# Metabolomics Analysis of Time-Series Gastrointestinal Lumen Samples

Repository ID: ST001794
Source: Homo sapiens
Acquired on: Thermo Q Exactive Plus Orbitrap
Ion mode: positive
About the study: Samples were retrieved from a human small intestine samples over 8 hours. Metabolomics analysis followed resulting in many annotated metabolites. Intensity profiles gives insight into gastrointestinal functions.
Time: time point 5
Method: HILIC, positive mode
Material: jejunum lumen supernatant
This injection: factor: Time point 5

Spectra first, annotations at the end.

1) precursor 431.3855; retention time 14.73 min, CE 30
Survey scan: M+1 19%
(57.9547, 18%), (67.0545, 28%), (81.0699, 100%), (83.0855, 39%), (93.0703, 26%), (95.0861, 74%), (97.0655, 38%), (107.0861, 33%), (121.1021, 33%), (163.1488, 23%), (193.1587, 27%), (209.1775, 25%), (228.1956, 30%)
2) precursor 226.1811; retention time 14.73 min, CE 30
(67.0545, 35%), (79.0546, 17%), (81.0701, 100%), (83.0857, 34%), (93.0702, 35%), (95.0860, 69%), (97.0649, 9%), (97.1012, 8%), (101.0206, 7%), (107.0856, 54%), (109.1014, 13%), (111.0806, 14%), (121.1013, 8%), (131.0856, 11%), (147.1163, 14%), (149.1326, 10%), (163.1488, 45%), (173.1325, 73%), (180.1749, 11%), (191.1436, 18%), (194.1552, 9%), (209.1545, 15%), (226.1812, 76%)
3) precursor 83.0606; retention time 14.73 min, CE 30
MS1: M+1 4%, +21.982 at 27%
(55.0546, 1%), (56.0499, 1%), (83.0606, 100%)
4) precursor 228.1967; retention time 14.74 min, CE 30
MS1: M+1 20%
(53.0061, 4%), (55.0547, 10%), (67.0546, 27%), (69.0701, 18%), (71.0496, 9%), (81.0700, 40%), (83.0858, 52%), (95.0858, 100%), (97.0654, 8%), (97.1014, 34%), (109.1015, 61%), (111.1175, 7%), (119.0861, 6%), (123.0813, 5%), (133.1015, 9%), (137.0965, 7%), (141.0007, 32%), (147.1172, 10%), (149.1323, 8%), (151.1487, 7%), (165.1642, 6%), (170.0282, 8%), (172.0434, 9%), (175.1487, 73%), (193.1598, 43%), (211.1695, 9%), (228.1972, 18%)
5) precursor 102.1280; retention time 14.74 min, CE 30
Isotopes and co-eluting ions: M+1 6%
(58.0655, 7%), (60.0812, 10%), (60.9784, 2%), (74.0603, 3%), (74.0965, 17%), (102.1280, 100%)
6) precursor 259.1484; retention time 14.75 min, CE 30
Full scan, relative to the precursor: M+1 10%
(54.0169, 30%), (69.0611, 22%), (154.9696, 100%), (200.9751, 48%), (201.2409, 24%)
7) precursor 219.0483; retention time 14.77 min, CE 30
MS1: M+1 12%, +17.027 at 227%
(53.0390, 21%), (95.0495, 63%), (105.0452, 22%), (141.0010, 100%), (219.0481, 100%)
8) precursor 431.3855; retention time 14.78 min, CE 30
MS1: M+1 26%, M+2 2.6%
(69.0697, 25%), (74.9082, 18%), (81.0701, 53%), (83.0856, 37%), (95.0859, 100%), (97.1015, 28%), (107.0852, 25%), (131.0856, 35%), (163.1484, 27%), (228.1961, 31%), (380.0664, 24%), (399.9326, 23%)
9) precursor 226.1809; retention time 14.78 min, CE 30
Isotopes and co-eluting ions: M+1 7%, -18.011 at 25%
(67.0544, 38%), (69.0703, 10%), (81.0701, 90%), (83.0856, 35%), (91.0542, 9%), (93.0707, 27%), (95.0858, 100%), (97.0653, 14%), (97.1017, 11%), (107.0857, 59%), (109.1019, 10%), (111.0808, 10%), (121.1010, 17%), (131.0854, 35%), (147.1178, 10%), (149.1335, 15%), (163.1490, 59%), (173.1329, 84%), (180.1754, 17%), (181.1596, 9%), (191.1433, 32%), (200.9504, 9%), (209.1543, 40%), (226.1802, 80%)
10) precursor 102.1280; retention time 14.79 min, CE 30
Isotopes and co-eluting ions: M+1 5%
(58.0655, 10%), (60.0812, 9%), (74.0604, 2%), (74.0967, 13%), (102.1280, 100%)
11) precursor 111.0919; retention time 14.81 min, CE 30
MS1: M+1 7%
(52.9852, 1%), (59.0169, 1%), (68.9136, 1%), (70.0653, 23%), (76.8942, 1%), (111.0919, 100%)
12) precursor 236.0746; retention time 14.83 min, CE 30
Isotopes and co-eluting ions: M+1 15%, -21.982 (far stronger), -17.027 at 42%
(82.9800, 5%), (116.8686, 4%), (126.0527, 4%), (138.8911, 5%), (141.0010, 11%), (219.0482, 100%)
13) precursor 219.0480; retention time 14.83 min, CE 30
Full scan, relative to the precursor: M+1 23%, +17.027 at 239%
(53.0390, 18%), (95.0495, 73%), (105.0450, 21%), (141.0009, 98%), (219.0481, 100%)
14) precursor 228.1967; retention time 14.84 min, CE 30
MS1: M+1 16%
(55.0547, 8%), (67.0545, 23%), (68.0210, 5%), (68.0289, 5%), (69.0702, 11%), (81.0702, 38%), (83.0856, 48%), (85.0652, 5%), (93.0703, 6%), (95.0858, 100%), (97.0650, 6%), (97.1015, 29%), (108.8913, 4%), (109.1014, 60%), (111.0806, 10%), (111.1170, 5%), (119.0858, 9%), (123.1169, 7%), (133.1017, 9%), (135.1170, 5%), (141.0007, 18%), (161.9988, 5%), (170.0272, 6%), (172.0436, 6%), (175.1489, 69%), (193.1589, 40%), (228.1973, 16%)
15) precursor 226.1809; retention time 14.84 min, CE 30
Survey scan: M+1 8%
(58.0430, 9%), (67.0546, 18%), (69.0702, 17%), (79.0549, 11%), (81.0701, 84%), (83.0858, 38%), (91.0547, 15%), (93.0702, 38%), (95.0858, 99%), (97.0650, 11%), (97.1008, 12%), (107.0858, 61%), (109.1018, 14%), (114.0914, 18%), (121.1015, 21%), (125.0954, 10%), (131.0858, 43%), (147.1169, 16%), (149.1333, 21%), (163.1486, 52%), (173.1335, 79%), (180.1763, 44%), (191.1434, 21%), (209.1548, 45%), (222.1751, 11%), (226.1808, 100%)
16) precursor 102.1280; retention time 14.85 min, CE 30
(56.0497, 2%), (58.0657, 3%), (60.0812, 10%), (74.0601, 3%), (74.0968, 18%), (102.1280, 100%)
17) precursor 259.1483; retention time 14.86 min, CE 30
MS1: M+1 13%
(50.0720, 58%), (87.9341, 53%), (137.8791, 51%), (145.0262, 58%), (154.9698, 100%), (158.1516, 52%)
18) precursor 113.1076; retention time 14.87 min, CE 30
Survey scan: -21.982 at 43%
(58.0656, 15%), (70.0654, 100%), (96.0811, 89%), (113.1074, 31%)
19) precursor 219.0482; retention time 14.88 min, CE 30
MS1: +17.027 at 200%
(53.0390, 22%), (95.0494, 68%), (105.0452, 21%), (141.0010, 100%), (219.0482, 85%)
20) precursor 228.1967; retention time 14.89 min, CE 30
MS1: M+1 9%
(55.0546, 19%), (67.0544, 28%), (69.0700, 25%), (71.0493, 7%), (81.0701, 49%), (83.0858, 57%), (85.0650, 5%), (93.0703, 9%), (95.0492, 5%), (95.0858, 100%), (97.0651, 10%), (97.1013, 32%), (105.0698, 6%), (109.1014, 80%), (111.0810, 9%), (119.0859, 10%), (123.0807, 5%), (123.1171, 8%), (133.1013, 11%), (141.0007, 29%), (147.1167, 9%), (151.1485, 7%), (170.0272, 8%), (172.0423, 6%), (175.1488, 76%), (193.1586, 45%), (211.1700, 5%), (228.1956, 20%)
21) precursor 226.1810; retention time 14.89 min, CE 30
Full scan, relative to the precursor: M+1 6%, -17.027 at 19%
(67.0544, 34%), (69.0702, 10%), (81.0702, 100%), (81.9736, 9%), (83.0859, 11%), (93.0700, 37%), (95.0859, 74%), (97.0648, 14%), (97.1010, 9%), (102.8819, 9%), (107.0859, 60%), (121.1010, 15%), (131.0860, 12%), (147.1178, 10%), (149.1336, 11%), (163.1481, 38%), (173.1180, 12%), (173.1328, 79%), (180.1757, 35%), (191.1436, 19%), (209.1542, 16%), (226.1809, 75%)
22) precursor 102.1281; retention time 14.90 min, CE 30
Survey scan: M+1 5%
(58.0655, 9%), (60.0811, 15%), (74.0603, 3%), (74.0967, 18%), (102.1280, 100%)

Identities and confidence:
1 (431.3855): Formula only (level 4): ion C24H51N2O4+; adduct uncertain.
Annotated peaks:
  67.0545 C5H7+
  81.0699 C6H9+
  83.0855 C6H11+
  93.0703 C7H9+
  95.0861 C7H11+
  97.0655 C6H9O+
  107.0861 C8H11+
  121.1021 C9H13+
  163.1488 C12H19+
  193.1587 C13H21O+
  228.1956 C13H26NO2+
2 (226.1811): The ion is C13H24NO2+.
Annotated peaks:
  67.0545 C5H7+
  79.0546 C6H7+
  81.0701 C6H9+
  83.0857 C6H11+
  93.0702 C7H9+
  95.0860 C7H11+
  97.0649 C6H9O+
  97.1012 C7H13+
  107.0856 C8H11+
  109.1014 C8H13+
  111.0806 C7H11O+
  121.1013 C9H13+
  131.0856 C10H11+
  147.1163 C11H15+
  149.1326 C11H17+
  163.1488 C12H19+
  173.1325 C13H17+
  180.1749 C12H22N+
  191.1436 C13H19O+
  194.1552 C12H20NO+
  209.1545 C13H21O2+
  226.1812 C13H24NO2+ (precursor)
3 (83.0606): Ion C4H7N2+, likely [M+H]+ of C4H6N2; structure open.
Annotated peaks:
  56.0499 C3H6N+
  83.0606 C4H7N2+ (precursor)
Candidates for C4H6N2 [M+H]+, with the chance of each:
  Fomepizole, Cc1cn[nH]c1 0.35
  4-methylimidazole, Cc1cnc[nH]1 0.05
  N-methylpyrazole, Cn1cccn1 0.04
  5-methyl-1H-pyrazole, Cc1ccn[nH]1 0.03
  1-Methylimidazole, Cn1ccnc1 0.03
  something else 0.50
4 (228.1967): The ion is C13H26NO2+. Class: Fatty Acyls.
Annotated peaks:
  55.0547 C4H7+
  67.0546 C5H7+
  69.0701 C5H9+
  71.0496 C4H7O+
  81.0700 C6H9+
  83.0858 C6H11+
  95.0858 C7H11+
  97.0654 C6H9O+
  97.1014 C7H13+
  109.1015 C8H13+
  111.1175 C8H15+
  119.0861 C9H11+
  123.0813 C8H11O+
  133.1015 C10H13+
  147.1172 C11H15+
  149.1323 C11H17+
  151.1487 C11H19+
  165.1642 C12H21+
  175.1487 C13H19+
  193.1598 C13H21O+
  211.1695 C13H23O2+
  228.1972 C13H26NO2+ (precursor)
5 (102.1280): The ion is C6H16N+. Class: Organonitrogen compounds.
Annotated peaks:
  58.0655 C3H8N+
  60.0812 C3H10N+
  74.0965 C4H12N+
  102.1280 C6H16N+ (precursor)
6 (259.1484): Unassigned.
7 (219.0483): Ion C12H11O2S+, likely [M+H]+ of C12H10O2S; structure open. Class: Benzene and substituted derivatives.
Annotated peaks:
  53.0390 C4H5+
  95.0495 C6H7O+
  141.0010 C6H5O2S+
  219.0481 C12H11O2S+ (precursor)
Candidates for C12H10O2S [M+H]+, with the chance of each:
  Diphenylsulfone, O=S(=O)(c1ccccc1)c1ccccc1 0.47
  something else 0.53
8 (431.3855): Formula only (level 4): ion C24H51N2O4+; adduct uncertain.
Annotated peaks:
  69.0697 C5H9+
  81.0701 C6H9+
  83.0856 C6H11+
  95.0859 C7H11+
  97.1015 C7H13+
  107.0852 C8H11+
  131.0856 C10H11+
  163.1484 C12H19+
  228.1961 C13H26NO2+
9 (226.1809): The ion is C13H24NO2+.
Annotated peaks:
  67.0544 C5H7+
  69.0703 C5H9+
  81.0701 C6H9+
  83.0856 C6H11+
  91.0542 C7H7+
  93.0707 C7H9+
  95.0858 C7H11+
  97.0653 C6H9O+
  97.1017 C7H13+
  107.0857 C8H11+
  109.1019 C8H13+
  111.0808 C7H11O+
  121.1010 C9H13+
  131.0854 C10H11+
  147.1178 C11H15+
  149.1335 C11H17+
  163.1490 C12H19+
  173.1329 C13H17+
  180.1754 C12H22N+
  181.1596 C12H21O+
  191.1433 C13H19O+
  209.1543 C13H21O2+
  226.1802 C13H24NO2+ (precursor)
10 (102.1280): The ion is C6H16N+. Class: Organonitrogen compounds.
Annotated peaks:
  58.0655 C3H8N+
  60.0812 C3H10N+
  74.0967 C4H12N+
  102.1280 C6H16N+ (precursor)
11 (111.0919): The ion is C6H11N2+.
Annotated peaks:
  70.0653 C4H8N+
  111.0919 C6H11N2+ (precursor)
12 (236.0746): The ion is C12H14NO2S+.
Annotated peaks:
  141.0010 C6H5O2S+
  219.0482 C12H11O2S+
13 (219.0480): Ion C12H11O2S+, likely [M+H]+ of C12H10O2S; structure open. Class: Benzene and substituted derivatives.
Annotated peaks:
  53.0390 C4H5+
  95.0495 C6H7O+
  141.0009 C6H5O2S+
  219.0481 C12H11O2S+ (precursor)
Candidates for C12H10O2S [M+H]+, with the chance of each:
  Diphenylsulfone, O=S(=O)(c1ccccc1)c1ccccc1 0.47
  something else 0.53
14 (228.1967): The ion is C13H26NO2+.
Annotated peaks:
  55.0547 C4H7+
  67.0545 C5H7+
  69.0702 C5H9+
  81.0702 C6H9+
  83.0856 C6H11+
  85.0652 C5H9O+
  93.0703 C7H9+
  95.0858 C7H11+
  97.0650 C6H9O+
  97.1015 C7H13+
  109.1014 C8H13+
  111.0806 C7H11O+
  111.1170 C8H15+
  119.0858 C9H11+
  123.1169 C9H15+
  133.1017 C10H13+
  135.1170 C10H15+
  175.1489 C13H19+
  193.1589 C13H21O+
  228.1973 C13H26NO2+ (precursor)
15 (226.1809): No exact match. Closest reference: Brassylic acid, O=C(O)CCCCCCCCCCCC(=O)O ([M+H-H2O]+ 227.1642), shifted by -0.9840 (+HN -O). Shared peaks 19, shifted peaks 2. That gives C13H24NO2+. Reads as O replaced by NH (such as acid to amide). The formula is firmer than the structure.
Annotated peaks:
  79.0549 C6H7+
  81.0701 C6H9+
  83.0858 C6H11+
  91.0547 C7H7+
  93.0702 C7H9+
  95.0858 C7H11+
  97.0650 C6H9O+
  97.1008 C7H13+
  107.0858 C8H11+
  109.1018 C8H13+
  114.0914 C6H12NO+
  121.1015 C9H13+
  131.0858 C10H11+
  147.1169 C11H15+
  149.1333 C11H17+
  163.1486 C12H19+
  173.1335 C13H17+
  191.1434 C13H19O+
  209.1548 C13H21O2+
  226.1808 C13H24NO2+ (precursor)
16 (102.1280): The ion is C6H16N+. Class: Organonitrogen compounds.
Annotated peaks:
  58.0657 C3H8N+
  60.0812 C3H10N+
  74.0968 C4H12N+
  102.1280 C6H16N+ (precursor)
17 (259.1483): No annotation.
18 (113.1076): Ion C6H13N2+, likely [M+H]+ of C6H12N2; structure open.
Annotated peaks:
  58.0656 C3H8N+
  70.0654 C4H8N+
  96.0811 C6H10N+
  113.1074 C6H13N2+ (precursor)
19 (219.0482): Ion C12H11O2S+, likely [M+H]+ of C12H10O2S; structure open. Class: Benzene and substituted derivatives.
Annotated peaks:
  53.0390 C4H5+
  95.0494 C6H7O+
  141.0010 C6H5O2S+
  219.0482 C12H11O2S+ (precursor)
Candidates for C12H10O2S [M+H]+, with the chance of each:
  Diphenylsulfone, O=S(=O)(c1ccccc1)c1ccccc1 0.47
  something else 0.53
20 (228.1967): The ion is C13H26NO2+. Class: Fatty Acyls.
Annotated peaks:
  55.0546 C4H7+
  67.0544 C5H7+
  69.0700 C5H9+
  71.0493 C4H7O+
  81.0701 C6H9+
  83.0858 C6H11+
  85.0650 C5H9O+
  93.0703 C7H9+
  95.0492 C6H7O+
  95.0858 C7H11+
  97.0651 C6H9O+
  97.1013 C7H13+
  105.0698 C8H9+
  109.1014 C8H13+
  111.0810 C7H11O+
  119.0859 C9H11+
  123.0807 C8H11O+
  123.1171 C9H15+
  133.1013 C10H13+
  147.1167 C11H15+
  151.1485 C11H19+
  175.1488 C13H19+
  193.1586 C13H21O+
  211.1700 C13H23O2+
  228.1956 C13H26NO2+ (precursor)
21 (226.1810): The ion is C13H24NO2+.
Annotated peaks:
  67.0544 C5H7+
  69.0702 C5H9+
  81.0702 C6H9+
  83.0859 C6H11+
  93.0700 C7H9+
  95.0859 C7H11+
  97.0648 C6H9O+
  97.1010 C7H13+
  107.0859 C8H11+
  121.1010 C9H13+
  131.0860 C10H11+
  147.1178 C11H15+
  149.1336 C11H17+
  163.1481 C12H19+
  173.1328 C13H17+
  180.1757 C12H22N+
  191.1436 C13H19O+
  209.1542 C13H21O2+
  226.1809 C13H24NO2+ (precursor)
22 (102.1281): The ion is C6H16N+. Class: Organonitrogen compounds.
Annotated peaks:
  58.0655 C3H8N+
  60.0811 C3H10N+
  74.0967 C4H12N+
  102.1280 C6H16N+ (precursor)
